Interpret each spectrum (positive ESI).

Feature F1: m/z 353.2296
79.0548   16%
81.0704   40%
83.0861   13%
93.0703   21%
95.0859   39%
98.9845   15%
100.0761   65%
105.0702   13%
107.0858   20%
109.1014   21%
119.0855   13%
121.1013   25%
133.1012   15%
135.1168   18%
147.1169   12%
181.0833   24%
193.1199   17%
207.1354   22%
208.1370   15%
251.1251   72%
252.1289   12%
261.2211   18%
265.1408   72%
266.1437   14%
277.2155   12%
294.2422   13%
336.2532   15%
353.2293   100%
The ion is C18H34NaO5+. This ion alone may not settle the call. Estimated probability 0.95. Elutes at 285 s.
Assigned peaks: 79.0548 C6H7+; 81.0704 C6H9+; 83.0861 C6H11+; 93.0703 C7H9+; 95.0859 C7H11+; 105.0702 C8H9+; 107.0858 C8H11+; 109.1014 C8H13+; 119.0855 C9H11+; 135.1168 C10H15+; 147.1169 C11H15+; 181.0833 C8H14NaO3+; 193.1199 C10H18NaO2+; 207.1354 C11H20NaO2+; 251.1251 C12H20NaO4+; 261.2211 C18H29O+ (loss of H5NaO4); 265.1408 C13H22NaO4+ (loss of C5H12O); 353.2293 C18H34NaO5+ precursor

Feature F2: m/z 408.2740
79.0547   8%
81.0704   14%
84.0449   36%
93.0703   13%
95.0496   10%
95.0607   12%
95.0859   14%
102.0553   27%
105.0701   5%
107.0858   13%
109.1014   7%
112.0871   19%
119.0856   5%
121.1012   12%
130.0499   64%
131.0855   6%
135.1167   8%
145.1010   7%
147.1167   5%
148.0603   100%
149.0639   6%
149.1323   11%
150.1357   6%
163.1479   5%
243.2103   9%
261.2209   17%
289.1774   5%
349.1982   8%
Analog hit: FA 20:3 amide of glutamic acid | [M+H]+ | delta -28.0313 | -C2H4. Formula C23H37NO5, [M+H]+. Reads as C2H4 fewer (chain two carbons shorter). The scaffold is a hypothesis. Elutes at 286 s.
Assigned peaks: 79.0547 C6H7+; 81.0704 C6H9+; 84.0449 C4H6NO+; 93.0703 C7H9+; 95.0859 C7H11+; 102.0553 C4H8NO2+; 105.0701 C8H9+; 107.0858 C8H11+; 109.1014 C8H13+; 119.0856 C9H11+; 130.0499 C5H8NO3+; 131.0855 C10H11+; 135.1167 C10H15+; 145.1010 C11H13+; 147.1167 C11H15+; 148.0603 C5H10NO4+; 149.1323 C11H17+; 163.1479 C12H19+; 243.2103 C18H27+; 261.2209 C18H29O+

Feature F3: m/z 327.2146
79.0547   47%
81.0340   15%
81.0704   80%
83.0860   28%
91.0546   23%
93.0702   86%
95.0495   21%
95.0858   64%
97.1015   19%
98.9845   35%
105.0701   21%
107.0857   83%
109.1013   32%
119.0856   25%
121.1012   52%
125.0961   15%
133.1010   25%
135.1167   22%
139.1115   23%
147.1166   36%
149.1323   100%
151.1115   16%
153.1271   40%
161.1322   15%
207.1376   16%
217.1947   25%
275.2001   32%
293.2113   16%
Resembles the [M+H-H2O]+ spectrum of FA 18:2;O3 (m/z 311.2217); the precursor differs by +O. Ion formula C18H31O5+. The formula is firmer than the structure. Elutes at 287 s.
Assigned peaks: 79.0547 C6H7+; 81.0704 C6H9+; 83.0860 C6H11+; 91.0546 C7H7+; 93.0702 C7H9+; 95.0495 C6H7O+; 95.0858 C7H11+; 97.1015 C7H13+; 105.0701 C8H9+; 107.0857 C8H11+; 109.1013 C8H13+; 119.0856 C9H11+; 125.0961 C8H13O+; 135.1167 C10H15+; 139.1115 C9H15O+; 147.1166 C11H15+; 149.1323 C11H17+; 151.1115 C10H15O+; 161.1322 C12H17+

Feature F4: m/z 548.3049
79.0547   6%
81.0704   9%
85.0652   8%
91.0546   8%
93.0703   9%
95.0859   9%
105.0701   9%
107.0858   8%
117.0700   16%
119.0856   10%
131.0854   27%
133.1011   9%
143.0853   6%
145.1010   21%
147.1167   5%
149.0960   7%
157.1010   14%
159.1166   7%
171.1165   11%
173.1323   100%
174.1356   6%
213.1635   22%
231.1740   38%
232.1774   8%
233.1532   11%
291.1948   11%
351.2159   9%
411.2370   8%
Ion C26H46NO11+, likely [M+NH4]+ of C26H42O11; structure open. Estimated probability 0.95. Elutes at 287 s.
Assigned peaks: 79.0547 C6H7+; 81.0704 C6H9+; 85.0652 C5H9O+; 91.0546 C7H7+; 93.0703 C7H9+; 95.0859 C7H11+; 105.0701 C8H9+; 107.0858 C8H11+; 117.0700 C9H9+; 119.0856 C9H11+; 131.0854 C10H11+; 143.0853 C11H11+; 145.1010 C11H13+; 147.1167 C11H15+; 149.0960 C10H13O+; 157.1010 C12H13+; 159.1166 C12H15+; 171.1165 C13H15+; 173.1323 C13H17+; 213.1635 C16H21+; 231.1740 C16H23O+; 233.1532 C15H21O2+; 291.1948 C18H27O3+; 351.2159 C20H31O5+; 411.2370 C22H35O7+

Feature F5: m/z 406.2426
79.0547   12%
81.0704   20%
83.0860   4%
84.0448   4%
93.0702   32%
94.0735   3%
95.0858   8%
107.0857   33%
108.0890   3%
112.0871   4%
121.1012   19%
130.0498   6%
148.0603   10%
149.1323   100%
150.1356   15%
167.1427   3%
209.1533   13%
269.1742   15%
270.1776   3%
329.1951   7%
Ion C19H36NO8+, likely [M+NH4]+ of C19H32O8; structure open. Likely class: Carboxylic acids and derivatives. Estimated probability 0.98. Elutes at 287 s.
Assigned peaks: 79.0547 C6H7+; 81.0704 C6H9+; 83.0860 C6H11+; 93.0702 C7H9+; 95.0858 C7H11+; 107.0857 C8H11+; 149.1323 C11H17+; 209.1533 C13H21O2+; 269.1742 C15H25O4+; 329.1951 C17H29O6+ (loss of C2H7NO2)

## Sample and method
Organism or sample type: Homo sapiens
Instrument: Q Exactive
Preparation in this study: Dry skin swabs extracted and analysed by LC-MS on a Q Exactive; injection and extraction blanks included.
Run details: clinical group: post rupture; time: 12 days since placement; material: skin swab, left hip (dry swab)
Dataset: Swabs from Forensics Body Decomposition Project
